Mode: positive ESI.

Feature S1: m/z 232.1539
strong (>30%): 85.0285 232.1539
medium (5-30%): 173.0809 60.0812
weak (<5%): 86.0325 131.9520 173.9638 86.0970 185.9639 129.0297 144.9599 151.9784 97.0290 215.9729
C11H21NO4, seen as [M+H]+: CAR 4:0. Compound class: acylcarnitine. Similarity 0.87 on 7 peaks. RT = 48 s.
Peaks: 60.0812 C3H10N+; 85.0285 C4H5O2+; 173.0809 C8H13O4+ (C3H9N lost); 232.1539 C11H22NO4+ (precursor)

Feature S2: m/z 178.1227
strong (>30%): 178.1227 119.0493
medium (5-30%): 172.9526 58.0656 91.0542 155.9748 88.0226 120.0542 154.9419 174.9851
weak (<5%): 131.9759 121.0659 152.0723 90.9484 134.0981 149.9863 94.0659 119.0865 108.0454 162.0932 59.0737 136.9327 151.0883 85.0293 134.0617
Composition C11H16NO+; not identified further. Likely class: Benzene and substituted derivatives. RT = 77 s.
Peaks: 58.0656 C3H8N+; 91.0542 C7H7+ (C4H9NO lost); 119.0493 C8H7O+ (C3H9N lost); 121.0659 C8H9O+ (C3H7N lost); 178.1227 C11H16NO+ (precursor)
Chance of each structure for C11H16NO [M]+: (2-formylphenyl)methyl-trimethylazanium, C[N+](C)(C)Cc1ccccc1C=O 0.28; (3-formylphenyl)methyl-trimethylazanium, C[N+](C)(C)Cc1cccc(C=O)c1 0.22; trimethyl(phenacyl)azanium, C[N+](C)(C)CC(=O)c1ccccc1 0.10; none of these 0.40

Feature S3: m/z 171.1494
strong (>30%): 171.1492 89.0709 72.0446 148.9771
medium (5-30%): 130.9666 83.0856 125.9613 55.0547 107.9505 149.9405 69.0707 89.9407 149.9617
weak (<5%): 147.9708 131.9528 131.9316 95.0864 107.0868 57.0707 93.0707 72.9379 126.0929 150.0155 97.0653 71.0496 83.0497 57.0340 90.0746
Composition C9H19N2O+; not identified further. RT = 3 s.
Peaks: 55.0547 C4H7+; 57.0707 C4H9+; 69.0707 C5H9+; 72.0446 C3H6NO+ (C6H13N lost); 83.0856 C6H11+ (C3H8N2O lost); 89.0709 C3H9N2O+ (C6H10 lost); 93.0707 C7H9+ (C2H10N2O lost); 95.0864 C7H11+ (C2H8N2O lost); 171.1492 C9H19N2O+ (precursor)
Chance of each structure for C9H18N2O [M+H]+: 3-Cyclohexyl-1,1-dimethylurea, CN(C)C(=O)NC1CCCCC1 0.32; none of these 0.68

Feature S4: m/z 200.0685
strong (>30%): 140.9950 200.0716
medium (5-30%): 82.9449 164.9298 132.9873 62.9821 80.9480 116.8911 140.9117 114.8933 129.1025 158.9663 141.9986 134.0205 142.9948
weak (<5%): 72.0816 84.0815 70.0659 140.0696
Not annotated. RT = 20 s

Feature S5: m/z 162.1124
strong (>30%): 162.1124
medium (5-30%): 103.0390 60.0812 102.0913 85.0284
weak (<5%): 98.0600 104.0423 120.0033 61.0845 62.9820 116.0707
Composition C7H16NO3+; not identified further. RT = 19 s.
Peaks: 60.0812 C3H10N+; 85.0284 C4H5O2+ (C3H11NO lost); 98.0600 C5H8NO+ (C2H8O2 lost); 102.0913 C5H12NO+ (C2H4O2 lost); 103.0390 C4H7O3+ (C3H9N lost); 162.1124 C7H16NO3+ (precursor)

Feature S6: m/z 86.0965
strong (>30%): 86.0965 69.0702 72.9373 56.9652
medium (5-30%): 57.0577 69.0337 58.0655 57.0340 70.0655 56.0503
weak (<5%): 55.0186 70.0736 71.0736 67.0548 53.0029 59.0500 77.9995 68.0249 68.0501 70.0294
Composition C5H12N+; not identified further. Possibly formed in the source. RT = 45 s.
Peaks: 56.0503 C3H6N+ (C2H6 lost); 58.0655 C3H8N+ (C2H4 lost); 69.0702 C5H9+ (NH3 lost); 70.0655 C4H8N+ (CH4 lost); 86.0965 C5H12N+ (precursor)

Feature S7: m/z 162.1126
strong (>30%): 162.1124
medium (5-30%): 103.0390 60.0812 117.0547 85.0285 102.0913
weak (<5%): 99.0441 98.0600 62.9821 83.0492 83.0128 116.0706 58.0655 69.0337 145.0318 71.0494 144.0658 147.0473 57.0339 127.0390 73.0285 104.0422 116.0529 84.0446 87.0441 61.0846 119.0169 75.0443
Composition C7H16NO3+; not identified further. RT = 30 s.
Peaks: 57.0339 C3H5O+; 58.0655 C3H8N+; 60.0812 C3H10N+; 69.0337 C4H5O+ (C3H11NO2 lost); 71.0494 C4H7O+ (C3H9NO2 lost); 73.0285 C3H5O2+ (C4H11NO lost); 83.0128 C4H3O2+ (C3H13NO lost); 83.0492 C5H7O+ (C2H9NO2 lost); 85.0285 C4H5O2+ (C3H11NO lost); 98.0600 C5H8NO+ (C2H8O2 lost); 99.0441 C5H7O2+ (C2H9NO lost); 102.0913 C5H12NO+ (C2H4O2 lost); 103.0390 C4H7O3+ (C3H9N lost); 116.0706 C5H10NO2+ (C2H6O lost); 117.0547 C5H9O3+ (C2H7N lost); 162.1124 C7H16NO3+ (precursor)

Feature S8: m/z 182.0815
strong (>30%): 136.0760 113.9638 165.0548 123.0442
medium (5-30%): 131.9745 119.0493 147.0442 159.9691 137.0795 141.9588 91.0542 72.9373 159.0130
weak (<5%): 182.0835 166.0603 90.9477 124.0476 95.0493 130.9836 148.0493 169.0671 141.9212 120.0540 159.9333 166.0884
[M+H]+ of C9H11NO3: Tyrosine, NC(Cc1ccc(O)cc1)C(=O)O. Likely class: Carboxylic acids and derivatives. RT = 33 s.
Peaks: 91.0542 C7H7+ benzyl/tropylium; 119.0493 C8H7O+ (CH5NO2 lost); 123.0442 C7H7O2+ (C2H5NO lost); 136.0760 C8H10NO+ tyrosine immonium; 147.0442 C9H7O2+ (H2O + NH3 lost); 165.0548 C9H9O3+ (NH3 lost)
Chance of each structure for C9H11NO3 [M+H]+: Tyrosine, NC(Cc1ccc(O)cc1)C(=O)O 0.93; none of these 0.07

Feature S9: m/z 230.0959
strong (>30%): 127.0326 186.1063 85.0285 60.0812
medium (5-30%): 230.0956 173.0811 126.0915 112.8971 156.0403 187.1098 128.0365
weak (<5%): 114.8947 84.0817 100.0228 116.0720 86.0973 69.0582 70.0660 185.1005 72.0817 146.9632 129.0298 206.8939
Composition C9H16N3O2S+; not identified further. Likely class: Carboxylic acids and derivatives. RT = 35 s.
Peaks: 60.0812 C3H10N+; 85.0285 C4H5O2+; 126.0915 C7H12NO+; 127.0326 C5H7N2S+; 186.1063 C8H16N3S+ (CO2 lost); 230.0956 C9H16N3O2S+ (precursor)

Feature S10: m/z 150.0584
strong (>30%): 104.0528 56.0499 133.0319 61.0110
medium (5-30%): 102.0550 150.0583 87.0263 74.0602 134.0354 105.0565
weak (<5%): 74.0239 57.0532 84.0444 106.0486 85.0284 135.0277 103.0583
Methionine, C5H11NO2S, [M+H]+, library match (level 2). SMILES CSCCC(N)C(=O)O. Belongs to Carboxylic acids and derivatives. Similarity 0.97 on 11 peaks. RT = 24 s.
Peaks: 56.0499 C3H6N+ (C2H6O2S lost); 61.0110 C2H5S+ (C3H7NO2 lost); 74.0239 C2H4NO2+ (C3H8S lost); 74.0602 C3H8NO+ (C2H4OS lost); 84.0444 C4H6NO+ (CH6OS lost); 85.0284 C4H5O2+ (CH7NS lost); 87.0263 C4H7S+ (CH5NO2 lost); 102.0550 C4H8NO2+ (CH4S lost); 104.0528 C4H10NS+ (CH2O2 lost); 133.0319 C5H9O2S+ (NH3 lost); 150.0583 C5H12NO2S+ (precursor)

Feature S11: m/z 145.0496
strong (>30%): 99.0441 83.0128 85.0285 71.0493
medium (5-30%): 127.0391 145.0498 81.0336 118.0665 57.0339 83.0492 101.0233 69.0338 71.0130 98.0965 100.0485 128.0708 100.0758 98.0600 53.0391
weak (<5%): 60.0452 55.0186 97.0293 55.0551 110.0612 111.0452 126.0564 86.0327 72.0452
Composition C6H9O4+; not identified further. RT = 2 s.
Peaks: 53.0391 C4H5+ (C2H4O4 lost); 55.0186 C3H3O+ (C3H6O3 lost); 57.0339 C3H5O+ (C3H4O3 lost); 69.0338 C4H5O+ (C2H4O3 lost); 71.0130 C3H3O2+ (C3H6O2 lost); 71.0493 C4H7O+ (C2H2O3 lost); 81.0336 C5H5O+ (CH2O2 + H2O lost); 83.0128 C4H3O2+ (C2H6O2 lost); 83.0492 C5H7O+ (CH2O3 lost); 85.0285 C4H5O2+ (C2H4O2 lost); 97.0293 C5H5O2+ (CH4O2 lost); 99.0441 C5H7O2+ (CH2O2 lost); 101.0233 C4H5O3+ (C2H4O lost); 127.0391 C6H7O3+ (H2O lost); 145.0498 C6H9O4+ (precursor)

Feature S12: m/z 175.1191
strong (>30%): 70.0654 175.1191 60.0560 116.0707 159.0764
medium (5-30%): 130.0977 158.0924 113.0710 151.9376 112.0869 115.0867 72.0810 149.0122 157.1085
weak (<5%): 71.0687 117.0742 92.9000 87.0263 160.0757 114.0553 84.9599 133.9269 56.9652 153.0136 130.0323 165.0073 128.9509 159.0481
Formula C6H14N4O2, ion [M+H]+. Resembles Arginine (N=C(N)NCCCC(N)C(=O)O) but not peak for peak; possibly an isomer. Belongs to Organic acids and derivatives > Carboxylic acids and derivatives. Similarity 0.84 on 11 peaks. RT = 39 s.
Peaks: 70.0654 C4H8N+; 72.0810 C4H10N+; 112.0869 C5H10N3+ (CH5NO2 lost); 113.0710 C5H9N2O+ (CH6N2O lost); 115.0867 C5H11N2O+ (CH4N2O lost); 116.0707 C5H10NO2+ (CH5N3 lost); 130.0977 C5H12N3O+ (CH3NO lost); 157.1085 C6H13N4O+ (H2O lost); 158.0924 C6H12N3O2+ (NH3 lost); 175.1191 C6H15N4O2+ (precursor)

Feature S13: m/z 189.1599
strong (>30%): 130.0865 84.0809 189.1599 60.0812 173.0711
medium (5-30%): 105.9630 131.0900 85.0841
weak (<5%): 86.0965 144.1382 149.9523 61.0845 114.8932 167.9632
Level 2: Nepsilon,nepsilon,nepsilon-trimethyllysine | C9H20N2O2 | [M+H]+ | C[N+](C)(C)CCCCC(N)C(=O)[O-]. Belongs to Carboxylic acids and derivatives. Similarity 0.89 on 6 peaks. RT = 39 s.
Peaks: 60.0812 C3H10N+ protonated trimethylamine; 84.0809 C5H10N+; 86.0965 C5H12N+; 130.0865 C6H12NO2+ (C3H9N lost); 144.1382 C8H18NO+ (CH3NO lost); 189.1599 C9H21N2O2+ (precursor)

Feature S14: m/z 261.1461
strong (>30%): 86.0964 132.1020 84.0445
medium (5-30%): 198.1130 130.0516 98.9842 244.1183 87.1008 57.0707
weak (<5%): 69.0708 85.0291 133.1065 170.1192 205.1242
[M+H]+, C11H20N2O5, C(CC(=O)NC(CC(C)C)C(=O)O)C(N)C(=O)O, gamma-Glutamylleucine [level 2] Regioisomers cannot be ruled out by MS2. Class: Organic acids and derivatives / Carboxylic acids and derivatives. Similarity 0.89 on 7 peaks. RT = 57 s.
Peaks: 84.0445 C4H6NO+; 86.0964 C5H12N+; 130.0516 C8H6N2+•; 132.1020 C6H14NO2+; 198.1130 C10H16NO3+ (CH5NO2 lost); 244.1183 C11H18NO5+ (NH3 lost)

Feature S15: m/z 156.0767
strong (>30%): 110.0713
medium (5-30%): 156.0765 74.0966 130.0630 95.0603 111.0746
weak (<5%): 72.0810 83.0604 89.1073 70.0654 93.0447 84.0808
[M+H]+ of C6H9N3O2: histidine, NC(Cc1c[nH]cn1)C(=O)O. Likely class: Carboxylic acids and derivatives. RT = 18 s.
Peaks: 95.0603 C5H7N2+ (CH3NO2 lost); 110.0713 C5H8N3+ histidine immonium; 156.0765 C6H10N3O2+ (precursor)
Chance of each structure for C6H9N3O2 [M+H]+: histidine, NC(Cc1c[nH]cn1)C(=O)O 0.90; none of these 0.10

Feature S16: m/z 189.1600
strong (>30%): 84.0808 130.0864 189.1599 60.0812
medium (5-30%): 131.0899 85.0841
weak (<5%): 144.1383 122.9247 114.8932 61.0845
[M+H]+, C9H20N2O2, C[N+](C)(C)CCCCC(N)C(=O)[O-], Nepsilon,nepsilon,nepsilon-trimethyllysine [level 2] Regioisomers cannot be ruled out by MS2. Belongs to Organic acids and derivatives > Carboxylic acids and derivatives. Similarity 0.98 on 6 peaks. RT = 18 s.
Peaks: 60.0812 C3H10N+ protonated trimethylamine; 84.0808 C5H10N+; 130.0864 C6H12NO2+ (C3H9N lost); 144.1383 C8H18NO+ (CH3NO lost); 189.1599 C9H21N2O2+ (precursor)

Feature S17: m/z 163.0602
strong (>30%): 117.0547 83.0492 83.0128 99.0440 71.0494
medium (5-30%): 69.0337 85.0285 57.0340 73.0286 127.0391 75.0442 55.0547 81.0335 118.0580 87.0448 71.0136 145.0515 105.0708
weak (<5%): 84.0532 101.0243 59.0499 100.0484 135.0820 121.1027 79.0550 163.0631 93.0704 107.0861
Composition C6H11O5+; not identified further. RT = 3 s.
Peaks: 55.0547 C4H7+; 57.0340 C3H5O+; 59.0499 C3H7O+; 69.0337 C4H5O+ (C2H6O4 lost); 71.0136 C3H3O2+ (C3H8O3 lost); 71.0494 C4H7O+ (C2H4O4 lost); 73.0286 C3H5O2+ (C3H6O3 lost); 75.0442 C3H7O2+ (C3H4O3 lost); 81.0335 C5H5O+ (CH6O4 lost); 83.0128 C4H3O2+ (C2H8O3 lost); 83.0492 C5H7O+ (CH4O4 lost); 85.0285 C4H5O2+ (C2H6O3 lost); 87.0448 C4H7O2+ (C2H4O3 lost); 99.0440 C5H7O2+ (CH2O2 + H2O lost); 101.0243 C4H5O3+ (C2H6O2 lost); 117.0547 C5H9O3+ (CH2O2 lost); 127.0391 C6H7O3+ (2 H2O lost)

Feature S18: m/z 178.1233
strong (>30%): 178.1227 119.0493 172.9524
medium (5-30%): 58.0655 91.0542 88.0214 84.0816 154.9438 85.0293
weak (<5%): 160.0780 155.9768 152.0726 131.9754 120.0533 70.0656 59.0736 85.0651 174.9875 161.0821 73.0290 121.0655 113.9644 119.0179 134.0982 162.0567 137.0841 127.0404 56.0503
Composition C11H16NO+; not identified further. Likely class: Benzene and substituted derivatives. RT = 45 s.
Peaks: 58.0655 C3H8N+; 70.0656 C4H8N+; 84.0816 C5H10N+ (C6H6O lost); 91.0542 C7H7+ (C4H9NO lost); 119.0493 C8H7O+ (C3H9N lost); 178.1227 C11H16NO+ (precursor)
Chance of each structure for C11H16NO [M]+: (2-formylphenyl)methyl-trimethylazanium, C[N+](C)(C)Cc1ccccc1C=O 0.28; (3-formylphenyl)methyl-trimethylazanium, C[N+](C)(C)Cc1cccc(C=O)c1 0.22; trimethyl(phenacyl)azanium, C[N+](C)(C)CC(=O)c1ccccc1 0.10; none of these 0.40

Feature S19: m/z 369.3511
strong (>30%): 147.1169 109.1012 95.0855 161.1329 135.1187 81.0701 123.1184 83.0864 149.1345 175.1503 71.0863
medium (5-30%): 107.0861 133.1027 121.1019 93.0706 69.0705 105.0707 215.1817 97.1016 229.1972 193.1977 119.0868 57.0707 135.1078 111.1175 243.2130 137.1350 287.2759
No confident match or formula. RT = 4 s

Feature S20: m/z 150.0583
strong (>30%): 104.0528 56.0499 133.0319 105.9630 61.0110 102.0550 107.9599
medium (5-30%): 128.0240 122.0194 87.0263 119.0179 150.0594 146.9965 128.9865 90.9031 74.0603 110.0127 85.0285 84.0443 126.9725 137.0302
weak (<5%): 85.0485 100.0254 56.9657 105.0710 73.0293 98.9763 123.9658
Tentative: Methionine (C5H11NO2S, [M+H]+), CSCCC(N)C(=O)O, or a close isomer. (Carboxylic acids and derivatives). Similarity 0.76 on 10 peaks. RT = 48 s.
Peaks: 56.0499 C3H6N+ (C2H6O2S lost); 61.0110 C2H5S+ (C3H7NO2 lost); 74.0603 C3H8NO+ (C2H4OS lost); 84.0443 C4H6NO+ (CH6OS lost); 85.0285 C4H5O2+ (CH7NS lost); 87.0263 C4H7S+ (CH5NO2 lost); 102.0550 C4H8NO2+ (CH4S lost); 104.0528 C4H10NS+ (CH2O2 lost); 133.0319 C5H9O2S+ (NH3 lost); 150.0594 C5H12NO2S+ (precursor)

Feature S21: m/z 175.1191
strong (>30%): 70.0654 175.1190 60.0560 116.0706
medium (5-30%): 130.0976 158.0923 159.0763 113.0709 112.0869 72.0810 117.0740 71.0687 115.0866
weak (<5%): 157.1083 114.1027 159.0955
C6H14N4O2, seen as [M+H]+. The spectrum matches Arginine, N=C(N)NCCCC(N)C(=O)O (MSI level 2). (Organic acids and derivatives / Carboxylic acids and derivatives). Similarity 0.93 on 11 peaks. RT = 18 s.
Peaks: 70.0654 C4H8N+; 72.0810 C4H10N+; 112.0869 C5H10N3+ (CH5NO2 lost); 113.0709 C5H9N2O+ (CH6N2O lost); 114.1027 C5H12N3+ (CH3NO2 lost); 115.0866 C5H11N2O+ (CH4N2O lost); 116.0706 C5H10NO2+ from *CCCC(N)C(=O)O; 130.0976 C5H12N3O+ (CH3NO lost); 157.1083 C6H13N4O+ (H2O lost); 158.0923 C6H12N3O2+ (NH3 lost); 175.1190 C6H15N4O2+ (precursor)

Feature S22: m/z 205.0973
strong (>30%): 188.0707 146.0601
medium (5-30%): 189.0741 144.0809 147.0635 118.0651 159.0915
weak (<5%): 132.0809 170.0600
Neutral formula C11H12N2O2 ([M+H]+); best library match Tryptophan, SMILES NC(Cc1c[nH]c2ccccc12)C(=O)O. The spectrum does not separate it from O=C(O)CNCc1c[nH]c2ccccc12. Class: Organoheterocyclic compounds > Indoles and derivatives. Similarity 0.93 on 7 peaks. RT = 66 s.
Peaks: 118.0651 C8H8N+ (C3H5NO2 lost); 132.0809 C9H10N+ (C2H3NO2 lost); 144.0809 C10H10N+ (CH3NO2 lost); 146.0601 C9H8NO+ (C2H5NO lost); 159.0915 C10H11N2+ (CH2O2 lost); 170.0600 C11H8NO+ (H2O + NH3 lost); 188.0707 C11H10NO2+ (NH3 lost)

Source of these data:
Species: Mus musculus
Instrument: Q-Exactive
Preparation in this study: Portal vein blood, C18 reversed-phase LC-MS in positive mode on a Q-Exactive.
Sample metadata: genotype: LDLR knockout; treatment: intermittent hypoxia (IHH); latitude and longitude as deposited: 32.84 N, 117.26 W; time: 4 weeks; medium: high-fat diet; method: C18 reversed-phase, positive mode, Q-Exactive; material: portal vein blood
Study: Mouse Blood Metabolites
